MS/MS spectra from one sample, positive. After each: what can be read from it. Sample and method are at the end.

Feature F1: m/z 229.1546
MZ:70.065, h:84, id:C4H8N+ (C7H13NO3 lost)
MZ:84.081, h:91, id:C5H10N+ (C6H11NO3 lost)
MZ:86.096, h:582, id:C5H12N+ (C6H9NO3 lost)
MZ:109.101, h:76, id:C8H13+ (C3H8N2O3 lost)
MZ:116.071, h:1000, id:C5H10NO2+ (C6H11NO lost)
MZ:141.102, h:300, id:C7H13N2O+ (C4H8O2 lost)
MZ:146.118, h:64, id:C7H16NO2+ (C4H5NO lost)
MZ:169.097, h:69, id:C8H13N2O2+ (C3H8O lost)
MZ:211.108, h:349
MZ:229.155, h:174, id:precursor
Annotation?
Likely formula C11H20N2O3 ([M+H]+, ion C11H21N2O3+). (p = 0.94). Retention time: 0.9 min.
Ranked candidates for C11H20N2O3 [M+H]+: Leucylproline, CC(C)CC(N)C(=O)N1CCCC1C(=O)O (0.30); H-Ile-Pro-OH, CCC(C)C(N)C(=O)N1CCCC1C(=O)O (0.15); not listed (0.55)

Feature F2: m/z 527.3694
MZ:84.081, h:28
MZ:87.044, h:130, id:C4H7O2+
MZ:102.091, h:1000, id:C5H12NO+
MZ:103.094, h:25
MZ:123.117, h:164, id:C9H15+
MZ:144.102, h:505, id:C7H14NO2+
MZ:184.170, h:40, id:C11H22NO+
MZ:226.180, h:30
MZ:302.195, h:79, id:C15H28NO5+
MZ:527.369, h:595, id:precursor
Annotation?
Likely formula C28H50N2O7 ([M+H]+, ion C28H51N2O7+). (p = 0.91). Retention time: 2.5 min.
Ranked candidates for C28H50N2O7 [M+H]+: CC(=O)OCCN1C(C)(C)CC(OC(=O)CCC(=O)OC2CC(C)(C)N(CCO)C(C)(C)C2)CC1(C)C (in silico) (0.13); not listed (0.87)

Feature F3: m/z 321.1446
MZ:71.049, h:75, id:C4H7O+
MZ:83.049, h:71, id:C5H7O+
MZ:95.086, h:132, id:C7H11+
MZ:123.080, h:80, id:C8H11O+ (C8H10N2O4 lost)
MZ:141.091, h:99, id:C8H13O2+ (C8H8N2O3 lost)
MZ:149.071, h:130, id:C8H9N2O+ (C8H12O4 lost)
MZ:231.076, h:126, id:C12H11N2O3+ (C4H10O2 lost)
MZ:259.144, h:78, id:C15H19N2O2+ (CH2O3 lost)
MZ:303.133, h:336, id:C16H19N2O4+ (H2O lost)
MZ:321.144, h:1000, id:precursor
Which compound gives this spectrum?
Ion formula probably C16H21N2O5+. (p = 0.87). Retention time: 2.6 min.

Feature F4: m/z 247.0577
MZ:57.070, h:40, id:C4H9+ (C7H3NaO5 lost)
MZ:86.096, h:52
MZ:88.076, h:31
MZ:106.086, h:429
MZ:145.101, h:31
MZ:159.117, h:34
MZ:187.148, h:41
MZ:203.068, h:1000, id:C10H12NaO3+ (CO2 lost)
MZ:204.071, h:53
MZ:247.058, h:237, id:precursor
Best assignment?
Likely formula C11H12O5 ([M+Na]+, ion C11H12NaO5+). This ion alone may not settle the call. (p = 0.92). Retention time: 2.6 min.

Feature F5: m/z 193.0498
MZ:133.101, h:47
MZ:137.060, h:52, id:C8H9O2+ (C2O2 lost)
MZ:147.081, h:44
MZ:153.044, h:72
MZ:162.049, h:57
MZ:165.055, h:1000, id:C9H9O3+ (CO lost)
MZ:166.058, h:51
MZ:174.055, h:84
MZ:175.075, h:57
MZ:193.050, h:498, id:precursor
Annotation?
The ion is C10H9O4+. (p = 1.00). Retention time: 2.7 min.

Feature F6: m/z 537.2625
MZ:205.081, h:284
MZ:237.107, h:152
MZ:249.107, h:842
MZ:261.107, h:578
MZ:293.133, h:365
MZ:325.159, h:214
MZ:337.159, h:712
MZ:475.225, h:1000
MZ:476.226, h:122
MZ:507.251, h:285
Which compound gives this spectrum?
Unassigned. Retention time: 3.5 min.

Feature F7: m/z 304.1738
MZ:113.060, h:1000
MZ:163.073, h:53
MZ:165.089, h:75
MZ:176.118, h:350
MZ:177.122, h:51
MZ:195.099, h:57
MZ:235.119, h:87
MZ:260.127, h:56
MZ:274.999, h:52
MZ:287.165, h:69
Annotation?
No annotation. Retention time: 3.7 min.

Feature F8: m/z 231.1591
MZ:71.049, h:201, id:C4H7O+ (C8H16O3 lost)
MZ:81.070, h:184, id:C6H9+ (C6H14O4 lost)
MZ:93.070, h:190, id:C7H9+ (C5H14O4 lost)
MZ:95.086, h:203, id:C7H11+ (C5H12O4 lost)
MZ:135.117, h:1000, id:C10H15+ (C2H8O4 lost)
MZ:153.127, h:753, id:C10H17O+ (C2H6O3 lost)
MZ:177.127, h:185, id:C12H17O+ (3 H2O lost)
MZ:186.091, h:232
MZ:195.138, h:488, id:C12H19O2+ (2 H2O lost)
MZ:213.149, h:192, id:C12H21O3+ (H2O lost)
What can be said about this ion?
Likely formula C12H22O4 ([M+H]+, ion C12H23O4+). (p = 0.97). Retention time: 3.7 min.

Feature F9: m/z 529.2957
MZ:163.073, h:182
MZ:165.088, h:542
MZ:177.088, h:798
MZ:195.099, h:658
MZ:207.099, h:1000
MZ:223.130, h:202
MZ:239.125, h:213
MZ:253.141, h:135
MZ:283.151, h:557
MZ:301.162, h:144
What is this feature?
No confident match or formula. Retention time: 3.8 min.

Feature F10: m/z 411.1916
MZ:120.081, h:162, id:C8H10N+
MZ:141.070, h:106, id:C11H9+
MZ:143.086, h:102, id:C11H11+
MZ:158.096, h:1000, id:C11H12N+
MZ:159.100, h:63
MZ:162.091, h:124, id:C10H12NO+
MZ:169.065, h:151, id:C12H9O+
MZ:176.107, h:75, id:C11H14NO+
MZ:187.075, h:432, id:C12H11O2+
MZ:204.102, h:588, id:C12H14NO2+
What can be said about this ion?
Likely formula C23H26N2O5 ([M+H]+, ion C23H27N2O5+). (p = 0.97). Retention time: 3.9 min.

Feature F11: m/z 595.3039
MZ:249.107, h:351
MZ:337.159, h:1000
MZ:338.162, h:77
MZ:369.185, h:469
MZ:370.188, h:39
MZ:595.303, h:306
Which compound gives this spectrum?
Not annotated. Retention time: 4.2 min.

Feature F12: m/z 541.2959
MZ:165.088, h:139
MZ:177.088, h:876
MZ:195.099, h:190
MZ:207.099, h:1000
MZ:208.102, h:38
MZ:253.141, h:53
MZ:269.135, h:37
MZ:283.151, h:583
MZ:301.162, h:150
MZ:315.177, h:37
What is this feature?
No confident match or formula. Retention time: 4.2 min.

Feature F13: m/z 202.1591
MZ:70.065, h:534, id:C4H8N+ (C10H12 lost)
MZ:79.054, h:230, id:C6H7+ (C8H13N lost)
MZ:82.065, h:369, id:C5H8N+ (C9H12 lost)
MZ:105.070, h:319, id:C8H9+ (C6H11N lost)
MZ:117.070, h:245, id:C9H9+ (C5H11N lost)
MZ:122.097, h:210, id:C8H12N+ (C6H8 lost)
MZ:134.097, h:181, id:C9H12N+ (C5H8 lost)
MZ:143.086, h:242, id:C11H11+ (C3H9N lost)
MZ:145.101, h:552, id:C11H13+ (C3H7N lost)
MZ:202.159, h:1000, id:precursor
Annotation?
The ion is C14H20N+. (p = 0.99). Retention time: 4.5 min.

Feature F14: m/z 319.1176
MZ:69.034, h:300, id:C4H5O+
MZ:165.055, h:570, id:C9H9O3+ (C8H10O3 lost)
MZ:181.050, h:1000, id:C9H9O4+ (C8H10O2 lost)
MZ:182.053, h:53
MZ:223.097, h:45, id:C12H15O4+ (C5H4O2 lost)
MZ:251.091, h:468, id:C13H15O5+ (C4H4O lost)
MZ:252.095, h:34
MZ:259.097, h:39, id:C15H15O4+ (C2H4O2 lost)
MZ:287.091, h:71, id:C16H15O5+ (CH4O lost)
MZ:319.118, h:497, id:precursor
Best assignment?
Level 2: Dechlorogriseofulvin | C17H18O6 | [M+H]+ | COC1=CC(=O)CC(C)C12Oc1cc(OC)cc(OC)c1C2=O Stereochemistry is not determined. Retention time: 4.5 min.

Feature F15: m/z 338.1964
MZ:86.062, h:261
MZ:164.107, h:165, id:C10H14NO+ (C8H14O4 lost)
MZ:189.128, h:153, id:C13H17O+ (C5H11NO4 lost)
MZ:217.123, h:195, id:C14H17O2+ (C4H11NO3 lost)
MZ:226.951, h:160
MZ:233.117, h:165, id:C14H17O3+ (C4H11NO2 lost)
MZ:240.967, h:429
MZ:302.175, h:362, id:C18H24NO3+ (2 H2O lost)
MZ:320.186, h:1000, id:C18H26NO4+ (H2O lost)
MZ:338.201, h:378
What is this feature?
The ion is C18H28NO5+. (p = 1.00). Retention time: 4.6 min.

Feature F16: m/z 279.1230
MZ:67.054, h:577, id:C5H7+
MZ:81.070, h:884, id:C6H9+ (C9H10O5 lost)
MZ:95.086, h:1000, id:C7H11+ (C8H8O5 lost)
MZ:109.101, h:515, id:C8H13+ (C7H6O5 lost)
MZ:123.117, h:313, id:C9H15+ (C6H4O5 lost)
MZ:139.039, h:996, id:C7H7O3+ (C8H12O2 lost)
MZ:149.023, h:279, id:C8H5O3+ (C7H14O2 lost)
MZ:217.122, h:355, id:C14H17O2+ (CH2O3 lost)
MZ:233.116, h:465, id:C14H17O3+ (CH2O2 lost)
MZ:279.123, h:733, id:precursor
Identity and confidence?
Formula C15H18O5 ([M+H]+), rings plus double bonds: 7. No structure assigned. Retention time: 4.6 min.

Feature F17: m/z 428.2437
MZ:85.065, h:274, id:C5H9O+
MZ:91.054, h:287, id:C7H7+
MZ:120.081, h:583, id:C8H10N+
MZ:123.080, h:1000, id:C8H11O+
MZ:244.133, h:338, id:C15H18NO2+ (C10H16O3 lost)
MZ:267.175, h:318, id:C19H23O+ (C6H11NO4 lost)
MZ:374.211, h:283, id:C25H28NO2+ (3 H2O lost)
MZ:392.222, h:416, id:C25H30NO3+ (2 H2O lost)
MZ:409.273, h:367
MZ:410.234, h:205, id:C25H32NO4+ (H2O lost)
What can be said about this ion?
The ion is C25H34NO5+. (p = 1.00). Retention time: 4.7 min.

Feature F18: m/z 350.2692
MZ:56.050, h:96, id:C3H6N+
MZ:74.060, h:1000, id:C3H8NO+
MZ:95.086, h:23
MZ:163.148, h:30
MZ:238.082, h:30
MZ:259.206, h:23
MZ:292.013, h:76
MZ:305.161, h:67
MZ:307.037, h:169
MZ:350.269, h:503, id:precursor
Which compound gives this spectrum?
The ion is C21H36NO3+. (p = 1.00). Retention time: 4.8 min.

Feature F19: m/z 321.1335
MZ:177.055, h:25, id:C10H9O3+ (C7H12O3 lost)
MZ:195.065, h:55, id:C10H11O4+ (*c1c(O)c2c(c(C)c1OC)COC2=O)
MZ:207.065, h:1000, id:C11H11O4+ (*Cc1c(O)c2c(c(C)c1OC)COC2=O)
MZ:208.069, h:52
MZ:275.128, h:163, id:C16H19O4+ (CH2O2 lost)
MZ:285.112, h:39, id:C17H17O4+ (2 H2O lost)
MZ:293.057, h:26
MZ:303.123, h:51, id:C17H19O5+ (H2O lost)
MZ:321.133, h:369, id:precursor
What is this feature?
mycophenolic acid, C17H20O6, [M+H]+, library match (level 2). SMILES COc1c(C)c2c(c(O)c1CC=C(C)CCC(=O)O)C(=O)OC2. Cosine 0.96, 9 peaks. Retention time: 4.9 min.

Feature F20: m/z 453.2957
MZ:100.112, h:220, id:C6H14N+
MZ:114.091, h:269, id:C6H12NO+
MZ:131.086, h:403, id:C10H11+
MZ:133.028, h:382, id:C8H5O2+
MZ:142.086, h:160, id:C7H12NO2+
MZ:145.101, h:152, id:C11H13+
MZ:160.097, h:390, id:C7H14NO3+
MZ:161.060, h:164, id:C10H9O2+
MZ:231.138, h:1000, id:C15H19O2+
MZ:390.228, h:270, id:C22H32NO5+ (C2H9NO lost)
What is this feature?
Level 3: related to the [M+NH4]+ ion of Berkedrimane B, CC(=O)NC(C(=O)OC1CCC(C)(C)C2CC=C3C(=O)OCC3(O)C12C)C(C)C, with +C2H4 (+28.0313 Da). So [M+NH4]+ of C24H37NO6. The scaffold is a hypothesis. Retention time: 5.0 min.

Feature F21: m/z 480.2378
MZ:71.049, h:347, id:C4H7O+
MZ:99.044, h:352, id:C5H7O2+
MZ:107.049, h:1000, id:C7H7O+
MZ:127.039, h:899, id:C6H7O3+
MZ:136.076, h:385, id:C8H10NO+
MZ:173.133, h:306, id:C13H17+
MZ:274.144, h:291, id:C16H20NO3+
MZ:336.196, h:354, id:C22H26NO2+ (C6H8O4 lost)
MZ:354.206, h:515, id:C22H28NO3+ (C6H6O3 lost)
MZ:462.227, h:402, id:C28H32NO5+ (H2O lost)
Best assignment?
The ion is C28H34NO6+. (p = 0.98). Retention time: 5.0 min.

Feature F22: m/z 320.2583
MZ:105.070, h:143, id:C8H9+
MZ:159.117, h:152, id:C12H15+ (C8H19NO2 lost)
MZ:161.132, h:211, id:C12H17+ (C8H17NO2 lost)
MZ:163.148, h:296, id:C12H19+ (C8H15NO2 lost)
MZ:207.065, h:238
MZ:217.195, h:161, id:C16H25+ (C4H9NO2 lost)
MZ:241.196, h:145, id:C18H25+ (C2H9NO2 lost)
MZ:259.206, h:291, id:C18H27O+ (C2H7NO lost)
MZ:306.030, h:169
MZ:320.258, h:1000, id:precursor
What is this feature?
The ion is C20H34NO2+. (p = 0.99). Retention time: 5.0 min.

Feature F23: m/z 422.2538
MZ:114.091, h:256, id:C6H12NO+
MZ:131.086, h:552, id:C10H11+
MZ:133.028, h:506, id:C8H5O2+
MZ:142.086, h:137, id:C7H12NO2+
MZ:145.101, h:194, id:C11H13+
MZ:149.060, h:137, id:C9H9O2+
MZ:160.097, h:301, id:C7H14NO3+
MZ:161.060, h:225, id:C10H9O2+
MZ:213.127, h:185, id:C15H17O+
MZ:231.138, h:1000, id:C15H19O2+ (C8H17NO4 lost)
What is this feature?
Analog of Berkedrimane B (CC(=O)NC(C(=O)OC1CCC(C)(C)C2CC=C3C(=O)OCC3(O)C12C)C(C)C); mass difference +14.0157, +CH2. Ion C23H36NO6+, neutral C23H35NO6. Treat the relationship as a lead only. Retention time: 5.2 min.

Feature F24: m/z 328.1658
MZ:55.055, h:30, id:C4H7+
MZ:65.039, h:33, id:C5H5+
MZ:83.049, h:141, id:C5H7O+
MZ:93.034, h:214, id:C6H5O+
MZ:109.101, h:31, id:C8H13+
MZ:244.108, h:28, id:C13H14N3O2+ (C5H8O lost)
MZ:246.124, h:113, id:C13H16N3O2+ (C5H6O lost)
MZ:272.103, h:37, id:C14H14N3O3+ (C4H8 lost)
MZ:286.119, h:59, id:C15H16N3O3+ (C3H6 lost)
MZ:328.165, h:1000, id:precursor
What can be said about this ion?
Ion formula probably C18H22N3O3+. (p = 0.57). Retention time: 5.4 min.

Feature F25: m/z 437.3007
MZ:81.070, h:144, id:C6H9+
MZ:95.085, h:132, id:C7H11+
MZ:109.101, h:114, id:C8H13+
MZ:114.091, h:202, id:C6H12NO+
MZ:160.097, h:292, id:C7H14NO3+
MZ:163.073, h:103
MZ:177.088, h:151
MZ:233.154, h:1000, id:C15H21O2+
MZ:234.158, h:128
MZ:392.244, h:194, id:C22H34NO5+ (C2H7N lost)
Identity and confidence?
Ion formula probably C24H41N2O5+. (p = 0.89). Retention time: 5.4 min.

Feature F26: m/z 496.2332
MZ:91.054, h:652, id:C7H7+
MZ:120.081, h:753, id:C8H10N+
MZ:159.081, h:255, id:C11H11O+
MZ:200.107, h:279, id:C13H14NO+
MZ:247.149, h:228, id:C19H19+
MZ:290.154, h:251, id:C20H20NO+
MZ:388.227, h:216
MZ:398.211, h:254, id:C27H28NO2+ (CH6O5 lost)
MZ:416.222, h:590, id:C27H30NO3+ (CH4O4 lost)
MZ:434.233, h:1000, id:C27H32NO4+ (CH2O3 lost)
Which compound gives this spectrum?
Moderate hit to Cytochalasine, CC1CC=CC2C3OC3(C)C(C)C3C(Cc4ccccc4)NC(=O)C23OC(=O)OC=CC(C)(O)C1=O; C28H33NO7 as [M+H]+. The formula is firmer than the structure. Retention time: 5.4 min.

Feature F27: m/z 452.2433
MZ:91.054, h:582, id:C7H7+
MZ:120.081, h:1000, id:C8H10N+
MZ:135.081, h:217, id:C9H11O+
MZ:139.075, h:247, id:C8H11O2+
MZ:159.081, h:282, id:C11H11O+
MZ:194.118, h:312, id:C11H16NO2+
MZ:244.133, h:271, id:C15H18NO2+
MZ:416.222, h:499, id:C27H30NO3+ (2 H2O lost)
MZ:434.233, h:774, id:C27H32NO4+ (H2O lost)
MZ:452.242, h:394, id:precursor
Identity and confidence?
The ion is C27H34NO5+. Possibly formed in the source. (p = 0.99). Retention time: 5.4 min.

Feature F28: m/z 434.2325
MZ:91.054, h:434, id:C7H7+
MZ:120.081, h:398, id:C8H10N+
MZ:131.086, h:201, id:C10H11+
MZ:133.101, h:144, id:C10H13+
MZ:159.081, h:515, id:C11H11O+
MZ:258.149, h:207, id:C16H20NO2+ (C11H12O2 lost)
MZ:388.227, h:139, id:C26H30NO2+ (CH2O2 lost)
MZ:398.211, h:199, id:C27H28NO2+ (2 H2O lost)
MZ:416.222, h:513, id:C27H30NO3+ (H2O lost)
MZ:434.233, h:1000, id:precursor
Which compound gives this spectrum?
The ion is C27H32NO4+. Possibly formed in the source. (p = 0.98) Co-elutes with F26, which gives this ion as a fragment: possibly formed in the source. Retention time: 5.4 min.

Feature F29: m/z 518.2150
MZ:240.100, h:36
MZ:347.149, h:33
MZ:365.159, h:81, id:C19H25O7+ (C9H8NNa lost)
MZ:383.170, h:104, id:C20H26NNaO5+•
MZ:428.219, h:97, id:C26H31NNaO3+ (C2H2O4 lost)
MZ:430.199, h:79, id:C25H29NNaO4+ (C3H4O3 lost)
MZ:456.215, h:208, id:C27H31NNaO4+ (CH2O3 lost)
MZ:474.225, h:1000, id:C27H33NNaO5+ (CO2 lost)
MZ:475.228, h:141
MZ:518.215, h:802, id:precursor
What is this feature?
The ion is C28H33NNaO7+. Likely class: Cytochalasans. Possibly formed in the source. (p = 1.00). Retention time: 5.4 min.

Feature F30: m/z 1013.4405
MZ:365.160, h:42, id:C19H25O7+
MZ:383.170, h:57, id:C19H27O8+
MZ:428.219, h:59, id:C26H31NNaO3+
MZ:430.199, h:55, id:C25H29NNaO4+
MZ:438.204, h:20
MZ:456.215, h:141, id:C27H31NNaO4+
MZ:474.225, h:702, id:C27H33NNaO5+
MZ:475.228, h:104
MZ:518.215, h:1000, id:C28H33NNaO7+
MZ:519.218, h:149
What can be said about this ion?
The ion is C56H66N2NaO14+. (p = 0.98). Retention time: 5.4 min.

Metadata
Organism: Alternaria
Mass spectrometer: Q Exactive
Preparation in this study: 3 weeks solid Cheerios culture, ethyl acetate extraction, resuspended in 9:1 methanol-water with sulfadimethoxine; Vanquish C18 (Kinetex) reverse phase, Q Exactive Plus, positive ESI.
This injection: time: 3 weeks; extract: ethyl acetate; material: fungal culture extract; method: C18 reverse phase, positive ESI, Q Exactive
Data set: Chemical and Genetic Fungal Diversity
Keywords: LCMS, ALTERNARIA
